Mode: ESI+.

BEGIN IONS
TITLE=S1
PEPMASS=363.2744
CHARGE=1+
57.070 22 C4H9+
67.055 44 C5H7+
71.049 48 C4H7O+
79.054 22 C6H7+
81.070 34 C6H9+
85.065 24 C5H9O+
93.070 48 C7H9+
95.086 46 C7H11+
97.065 28 C6H9O+
107.085 37 C8H11+
109.101 34 C8H13+
121.101 100 C9H13+
123.117 22 C9H15+
135.117 76 C10H15+
259.206 30 C18H27O+
277.215 84 C18H29O2+
291.232 27 C19H31O2+
295.227 22 C18H31O3+
END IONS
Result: Likely formula C19H38O6 ([M+H]+, ion C19H39O6+). RT 170 s.

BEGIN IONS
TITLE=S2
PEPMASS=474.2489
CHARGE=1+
69.034 18 C4H5O+
83.049 4 C5H7O+
85.029 2
95.085 3
107.086 4
111.044 7 C6H7O2+
119.086 100 C9H11+
123.117 3
129.054 11 C6H9O3+
133.065 28 C9H9O+
135.080 13 C9H11O+
147.065 21
149.060 9 C9H9O2+
295.117 4 C14H16N4NaO2+
429.192 5 C23H26N4NaO3+
END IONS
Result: Level 4: C25H33N5O3 | [M+Na]+. RT 209 s.

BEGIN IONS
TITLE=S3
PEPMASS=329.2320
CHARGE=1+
55.018 9 C3H3O+
67.055 10 C5H7+
69.070 8 C5H9+
81.070 15 C6H9+
87.044 7 C4H7O2+
93.070 21 C7H9+
95.086 12 C7H11+
97.101 7 C7H13+
107.085 14 C8H11+
121.101 10 C9H13+
125.096 100 C8H13O+
131.085 12 C10H11+
135.117 9 C10H15+
139.112 7 C9H15O+
149.097 7
275.200 24 C18H27O2+
293.210 31 C18H29O3+
311.222 8 C18H31O4+
END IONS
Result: Level 3: related to FA 18:2;O, with +O2 (+31.9898 Da). Likely C18H32O5, observed as [M+H]+. The formula is firmer than the structure. RT 153 s.

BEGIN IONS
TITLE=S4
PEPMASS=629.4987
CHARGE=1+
67.055 61 C5H7+
69.070 20 C5H9+
79.054 19 C6H7+
81.070 100 C6H9+
83.086 17 C6H11+
93.070 28 C7H9+
95.086 97 C7H11+
107.086 24 C8H11+
109.101 59 C8H13+
121.101 37 C9H13+
123.117 27 C9H15+
135.117 25 C10H15+
147.117 18 C11H15+
161.133 18 C12H17+
261.221 28 C18H29O+
279.231 76 C18H31O2+
297.242 15 C18H33O3+
629.500 38 C36H69O8+ precursor
END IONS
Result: Ion formula C36H69O8+; adduct and structure open. RT 237 s.

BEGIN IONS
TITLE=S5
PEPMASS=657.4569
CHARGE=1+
67.055 14 C5H7+
81.070 18 C6H9+
91.054 14 C7H7+
95.085 16 C7H11+
119.086 17 C9H11+
121.101 18 C9H13+
133.101 19 C10H13+
135.117 14 C10H15+
145.101 16 C11H13+
147.117 16 C11H15+
149.096 27 C10H13O+
159.117 16 C12H15+
163.112 27 C11H15O+
257.189 17 C18H25O+
275.200 100 C18H27O2+
293.210 51 C18H29O3+
311.223 20 C18H31O4+
657.459 20 C36H65O10+ precursor
END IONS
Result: Ion formula C36H65O10+; adduct and structure open. RT 227 s.

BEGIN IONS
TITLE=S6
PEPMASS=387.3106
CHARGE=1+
59.061 7
67.055 16 C5H7+
81.070 21 C6H9+
83.086 9 C6H11+
89.060 4
93.070 11 C7H9+
95.086 21 C7H11+
97.101 5 C7H13+
107.086 8 C8H11+
109.101 13 C8H13+
121.101 33 C9H13+
135.117 24 C10H15+
149.133 9 C11H17+
163.149 6 C12H19+
315.269 6 C22H35O+
333.278 100 C22H37O2+
334.283 11
351.289 15 C22H39O3+
END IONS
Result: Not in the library, but it fragments like 13,14-dihydro Prostaglandin F1-alpha (CCCCCC(O)CCC1C(O)CC(O)C1CCCCCCC(=O)O) offset by +28.0313 = +C2H4. So [M+H]+ of C22H42O5. Treat the relationship as a lead only. RT 257 s.

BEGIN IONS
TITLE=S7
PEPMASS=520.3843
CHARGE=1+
67.055 24 C5H7+
81.070 54 C6H9+
83.086 17 C6H11+
93.070 16 C7H9+
95.086 49 C7H11+
107.086 18 C8H11+
109.101 33 C8H13+
119.086 16 C9H11+
121.101 18 C9H13+
123.117 28 C9H15+
125.096 21 C8H13O+
133.102 19 C10H13+
135.117 21 C10H15+
189.112 17 C9H17O4+
261.221 18 C18H29O+
279.231 55 C18H31O2+
297.242 18 C18H33O3+
485.348 100 C27H49O7+
END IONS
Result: Likely formula C27H50O8 ([M+NH4]+, ion C27H54NO8+). Class: Fatty Acyls. RT 222 s.

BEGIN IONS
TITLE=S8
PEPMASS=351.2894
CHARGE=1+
67.055 38 C5H7+
69.070 18 C5H9+
79.054 14 C6H7+
81.070 48 C6H9+
83.086 20 C6H11+
93.070 32 C7H9+
95.086 53 C7H11+
107.086 29 C8H11+
109.101 35 C8H13+
121.101 79 C9H13+
123.117 18 C9H15+
135.117 46 C10H15+
149.133 21 C11H17+
184.134 13
315.268 20 C22H35O+
333.279 100 C22H37O2+
334.282 17
351.289 23 C22H39O3+ precursor
END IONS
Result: Ion formula C22H39O3+; adduct and structure open. Co-elutes with S6, which gives this ion as a fragment: possibly formed in the source. RT 257 s.

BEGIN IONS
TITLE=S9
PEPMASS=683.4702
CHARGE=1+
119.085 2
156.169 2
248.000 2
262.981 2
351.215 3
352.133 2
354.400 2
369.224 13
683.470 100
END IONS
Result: No confident match or formula. RT 231 s.

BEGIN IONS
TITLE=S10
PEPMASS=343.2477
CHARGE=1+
67.055 27 C5H7+
81.070 33 C6H9+
85.065 100 C5H9O+
93.070 16 C7H9+
95.086 22 C7H11+
97.101 26 C7H13+
101.060 35 C5H9O2+
107.086 17 C8H11+
109.101 17 C8H13+
111.080 32 C7H11O+
121.101 15 C9H13+
123.117 14 C9H15+
125.096 30 C8H13O+
203.128 20
275.200 21
293.212 19
307.226 52 C19H31O3+
307.263 12
END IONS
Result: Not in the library, but it fragments like FA 18:2;O offset by +46.0055 = +CH2O2. Formula C19H34O5, [M+H]+. The formula is firmer than the structure. RT 263 s.

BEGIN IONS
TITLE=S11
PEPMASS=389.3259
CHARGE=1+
67.054 35 C5H7+
69.070 13 C5H9+
81.070 88 C6H9+
83.086 28 C6H11+
93.070 27 C7H9+
95.085 100 C7H11+
97.101 29 C7H13+
107.086 12 C8H11+
109.101 61 C8H13+
121.101 33 C9H13+
123.117 29 C9H15+
133.101 24 C10H13+
135.117 12 C10H15+
137.133 27 C10H17+
147.117 27 C11H15+
279.231 55
335.294 27 C22H39O2+
373.186 19
END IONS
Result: Likely formula C22H44O5 ([M+H]+, ion C22H45O5+). RT 210 s.

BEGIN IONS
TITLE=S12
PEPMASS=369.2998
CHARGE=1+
67.055 27 C5H7+
69.070 14 C5H9+
79.054 14 C6H7+
81.070 42 C6H9+
83.086 22 C6H11+
93.070 26 C7H9+
95.086 46 C7H11+
107.086 24 C8H11+
109.101 29 C8H13+
121.101 54 C9H13+
123.117 13 C9H15+
133.101 14 C10H13+
135.117 42 C10H15+
147.117 10 C11H15+
315.268 10
333.278 100 C22H37O2+
334.281 21
351.288 19
END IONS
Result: Level 3: related to FA 20:3;O2, with +C2H6 (+30.0470 Da). Likely C22H40O4, observed as [M+H]+. Treat the relationship as a lead only. RT 257 s.

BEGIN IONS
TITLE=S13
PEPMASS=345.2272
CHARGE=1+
67.055 21 C5H7+
79.054 22 C6H7+
81.070 26 C6H9+
89.060 22 C4H9O2+
95.085 33 C7H11+
97.065 22 C6H9O+
105.070 24 C8H9+
107.085 33 C8H11+
119.085 35 C9H11+
121.101 43 C9H13+
123.081 35 C8H11O+
137.096 28 C9H13O+
151.076 35 C9H11O2+
263.200 23 C17H27O2+
273.184 66 C18H25O2+
291.195 100 C18H27O3+
309.205 58 C18H29O4+
327.216 27 C18H31O5+
END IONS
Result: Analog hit: FA 18:2;O3 | [M+H-H2O]+ | delta +34.0055 | +H2O2. Ion formula C18H33O6+. The formula is firmer than the structure. RT 166 s.

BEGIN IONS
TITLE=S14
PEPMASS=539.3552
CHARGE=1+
81.070 1 C6H9+
95.086 1 C7H11+
95.128 1
105.070 1
166.899 1
175.159 1
192.069 1
211.094 8 C9H16NaO4+
335.056 1
351.251 17 C19H36NaO4+
365.230 3 C19H34NaO5+
539.356 100 C28H52NaO8+ precursor
END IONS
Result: Likely formula C28H52O8 ([M+Na]+, ion C28H52NaO8+). RT 248 s.

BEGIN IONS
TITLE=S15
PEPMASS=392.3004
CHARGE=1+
67.055 12 C5H7+
81.070 20 C6H9+
95.085 15 C7H11+
109.101 14 C8H13+
121.101 19 C9H13+
133.101 13 C10H13+
147.117 12 C11H15+
149.023 50
149.096 12 C10H13O+
167.107 11 C10H15O2+
217.144 12 C11H21O4+
239.179 15
257.190 21
275.200 96 C18H27O2+
289.215 18 C19H29O2+
293.211 100 C18H29O3+
307.226 35 C19H31O3+
325.237 51 C19H33O4+
END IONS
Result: Likely formula C20H38O6 ([M+NH4]+, ion C20H42NO6+). RT 240 s.
Possible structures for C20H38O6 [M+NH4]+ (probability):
Dimethyl (+/-)-phloionate, COC(=O)CCCCCCCC(O)C(O)CCCCCCCC(=O)OC: 20%
not listed: 80%

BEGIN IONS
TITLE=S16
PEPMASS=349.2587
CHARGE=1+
67.055 26 C5H7+
69.070 21 C5H9+
71.049 17 C4H7O+
79.054 18 C6H7+
81.070 36 C6H9+
93.070 32 C7H9+
95.085 31 C7H11+
107.086 31 C8H11+
109.101 17 C8H13+
119.085 16 C9H11+
121.101 60 C9H13+
123.081 18 C8H11O+
123.117 17 C9H15+
135.117 46 C10H15+
241.195 15
259.205 24 C18H27O+
277.216 100 C18H29O2+
295.226 53 C18H31O3+
END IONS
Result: Likely formula C18H36O6 ([M+H]+, ion C18H37O6+). Class: Fatty Acyls. RT 147 s.
Possible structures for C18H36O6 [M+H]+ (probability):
9,10,12,13-Tetrahydroxyoctadecanoic acid, CCCCCC(O)C(O)CC(O)C(O)CCCCCCCC(=O)O: 19%
O=C(O)CCCCCCCC(O)CCC(O)C(O)CCCCCO (in silico): 5%
not listed: 76%

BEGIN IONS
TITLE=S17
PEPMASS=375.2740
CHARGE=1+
67.055 16 C5H7+
81.070 42 C6H9+
95.086 43 C7H11+
107.086 19 C8H11+
109.101 27 C8H13+
121.101 32 C9H13+
131.085 18 C10H11+
133.101 22 C10H13+
135.117 17 C10H15+
145.101 16 C11H13+
147.117 16 C11H15+
149.096 15 C10H13O+
159.117 15 C12H15+
257.189 17 C18H25O+
275.200 100 C18H27O2+
289.217 16 C19H29O2+
293.211 71 C18H29O3+
307.227 19 C19H31O3+
END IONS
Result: Likely formula C20H38O6 ([M+H]+, ion C20H39O6+). RT 241 s.
Possible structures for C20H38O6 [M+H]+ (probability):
Dimethyl (+/-)-phloionate, COC(=O)CCCCCCCC(O)C(O)CCCCCCCC(=O)OC: 12%
CCOC(=O)CCCCCCCC(O)C(O)CCCCCCCC(=O)O (in silico): 6%
not listed: 82%

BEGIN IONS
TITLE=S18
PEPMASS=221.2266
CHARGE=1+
55.055 6 C4H7+
57.070 5 C4H9+
67.055 42 C5H7+
69.070 17 C5H9+
81.070 74 C6H9+
83.086 16 C6H11+
90.977 19
95.086 100 C7H11+
96.089 4
97.101 4 C7H13+
109.101 54 C8H13+
123.117 21 C9H15+
137.133 12 C10H17+
151.149 4 C11H19+
153.980 4
178.122 4
207.065 5
221.226 22 C16H29+ precursor
END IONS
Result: Ion formula C16H29+; adduct and structure open. RT 195 s.

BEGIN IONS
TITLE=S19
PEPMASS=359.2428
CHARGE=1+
67.055 54 C5H7+
69.070 29 C5H9+
81.070 96 C6H9+
83.086 20 C6H11+
93.070 30 C7H9+
95.086 100 C7H11+
107.085 25 C8H11+
109.101 69 C8H13+
121.101 43 C9H13+
123.117 33 C9H15+
135.117 38 C10H15+
147.117 23 C11H15+
161.133 22 C12H17+
243.211 19 C18H27+
261.221 44 C18H29O+
279.231 40 C18H31O2+
323.222 62 C19H31O4+
341.233 34 C19H33O5+
END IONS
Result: Likely formula C19H34O6 ([M+H]+, ion C19H35O6+). RT 216 s.

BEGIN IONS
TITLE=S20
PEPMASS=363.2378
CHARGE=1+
67.054 20 C5H7+
79.055 18 C6H7+
81.070 37 C6H9+
93.070 19 C7H9+
95.086 15 C7H11+
97.101 21 C7H13+
107.086 25 C8H11+
119.086 16 C9H11+
121.101 66 C9H13+
125.096 28 C8H13O+
139.112 36 C9H15O+
145.087 15 C7H13O3+
189.112 31 C9H17O4+
203.128 32 C10H19O4+
211.133 29
273.184 66 C18H25O2+
291.195 100 C18H27O3+
309.205 43 C18H29O4+
END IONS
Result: Likely formula C18H34O7 ([M+H]+, ion C18H35O7+). RT 149 s.

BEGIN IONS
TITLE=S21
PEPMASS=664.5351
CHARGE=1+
67.055 9 C5H7+
81.070 43 C6H9+
83.086 6 C6H11+
95.086 33 C7H11+
105.070 6 C8H9+
109.101 31 C8H13+
119.085 9 C9H11+
123.117 23 C9H15+
133.101 8 C10H13+
135.117 12 C10H15+
145.101 7 C11H13+
147.117 10 C11H15+
161.133 9 C12H17+
173.132 8 C13H17+
175.148 7 C13H19+
261.221 23 C18H29O+
279.231 100 C18H31O2+
297.242 38 C18H33O3+
END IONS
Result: Likely formula C36H70O9 ([M+NH4]+, ion C36H74NO9+). Class: Fatty Acyls. RT 254 s.

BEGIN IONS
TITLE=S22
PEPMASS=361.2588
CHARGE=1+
67.055 23 C5H7+
81.070 43 C6H9+
93.070 18 C7H9+
95.086 39 C7H11+
107.086 19 C8H11+
109.101 30 C8H13+
121.101 29 C9H13+
133.101 21 C10H13+
135.117 15 C10H15+
145.101 14 C11H13+
147.117 17 C11H15+
149.096 14 C10H13O+
153.091 15 C9H13O2+
257.190 20 C18H25O+
275.200 93 C18H27O2+
293.211 100 C18H29O3+
307.226 19 C19H31O3+
307.262 17
END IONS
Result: Likely formula C19H36O6 ([M+H]+, ion C19H37O6+). RT 206 s.

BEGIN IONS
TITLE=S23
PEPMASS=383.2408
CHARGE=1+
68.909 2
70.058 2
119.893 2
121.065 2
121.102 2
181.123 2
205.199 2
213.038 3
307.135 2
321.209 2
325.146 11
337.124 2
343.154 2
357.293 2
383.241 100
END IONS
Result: No confident match or formula. RT 190 s.

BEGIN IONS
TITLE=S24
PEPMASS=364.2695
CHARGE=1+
67.055 7 C5H7+
81.070 12 C6H9+
93.070 7 C7H9+
95.086 11 C7H11+
107.086 6 C8H11+
109.101 9 C8H13+
121.101 11 C9H13+
133.101 9 C10H13+
147.117 7 C11H15+
149.096 6 C10H13O+
153.091 9 C9H13O2+
167.107 7 C10H15O2+
257.190 9
265.216 7 C17H29O2+
275.200 58 C18H27O2+
293.211 100 C18H29O3+
294.214 9
311.221 27 C18H31O4+
END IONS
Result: Likely formula C18H34O6 ([M+NH4]+, ion C18H38NO6+). RT 178 s.
Possible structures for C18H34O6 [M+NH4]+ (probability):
Phloionic acid, O=C(O)CCCCCCCC(O)C(O)CCCCCCCC(=O)O: 46%
not listed: 54%

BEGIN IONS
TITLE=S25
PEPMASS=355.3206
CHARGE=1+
55.055 35 C4H7+
57.070 33 C4H9+
67.055 46 C5H7+
69.070 79 C5H9+
81.070 87 C6H9+
83.086 78 C6H11+
93.070 36 C7H9+
95.086 83 C7H11+
97.101 84 C7H13+
107.086 39 C8H11+
109.101 49 C8H13+
111.117 29 C8H15+
121.101 100 C9H13+
135.117 68 C10H15+
147.117 29
149.132 39 C11H17+
305.247 81
337.273 22
END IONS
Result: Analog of FA 22:1; mass difference +15.9949, +O. Likely C22H42O3, observed as [M+H]+. Probably an extra oxygen (hydroxylated or oxidized form); the site is not known. The link is tentative. RT 265 s.

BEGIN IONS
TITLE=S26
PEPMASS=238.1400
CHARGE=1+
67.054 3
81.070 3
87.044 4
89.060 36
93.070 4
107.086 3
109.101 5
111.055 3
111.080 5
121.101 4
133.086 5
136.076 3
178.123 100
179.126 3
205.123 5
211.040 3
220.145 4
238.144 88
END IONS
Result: Unknown. RT 200 s.

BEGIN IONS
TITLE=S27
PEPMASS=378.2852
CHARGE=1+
81.070 19 C6H9+
95.086 16 C7H11+
107.086 9 C8H11+
109.101 14 C8H13+
121.101 17 C9H13+
133.101 12 C10H13+
147.117 10 C11H15+
149.096 9 C10H13O+
153.091 11 C9H13O2+
167.107 11 C10H15O2+
257.190 17
265.216 10 C17H29O2+
275.200 84 C18H27O2+
289.216 12 C19H29O2+
293.211 100 C18H29O3+
294.214 11
307.226 27 C19H31O3+
325.237 38 C19H33O4+
END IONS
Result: Likely formula C19H36O6 ([M+NH4]+, ion C19H40NO6+). Class: Fatty Acyls. RT 207 s.

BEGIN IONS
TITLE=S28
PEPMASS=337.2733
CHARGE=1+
67.055 37 C5H7+
69.070 27 C5H9+
79.054 18 C6H7+
81.070 66 C6H9+
83.086 31 C6H11+
93.070 27 C7H9+
95.086 60 C7H11+
97.101 25 C7H13+
107.085 29 C8H11+
109.101 29 C8H13+
121.101 79 C9H13+
135.117 66 C10H15+
147.117 14 C11H15+
149.133 34 C11H17+
173.133 14
287.237 16 C20H31O+
305.247 100 C20H33O2+
337.274 47 C21H37O3+ precursor
END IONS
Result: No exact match. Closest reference: FA 18:1;O methyl ester ([M+H-H2O]+ 295.2632), shifted by +42.0106 (+C2H2O). That gives C21H37O3+. The scaffold is a hypothesis. Possibly an in-source product of S25. RT 266 s.

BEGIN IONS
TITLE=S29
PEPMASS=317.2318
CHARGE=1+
69.070 12 C5H9+
81.070 16 C6H9+
83.086 12 C6H11+
93.070 18 C7H9+
95.085 13 C7H11+
107.085 16 C8H11+
109.101 11 C8H13+
121.101 41 C9H13+
131.086 14 C10H11+
133.101 17 C10H13+
135.117 18 C10H15+
147.117 15 C11H15+
213.164 18 C16H21+
231.175 17 C16H23O+
249.185 100 C16H25O2+
253.195 16
281.212 25 C17H29O3+
299.201 13
END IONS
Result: Likely formula C17H32O5 ([M+H]+, ion C17H33O5+). RT 218 s.

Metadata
Source given for the study: environmental samples
MS platform: Q Exactive
Preparation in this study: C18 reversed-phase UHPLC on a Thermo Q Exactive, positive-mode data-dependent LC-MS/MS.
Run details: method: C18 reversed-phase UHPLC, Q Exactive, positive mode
Title: EMP 500 Metabolomics
Repository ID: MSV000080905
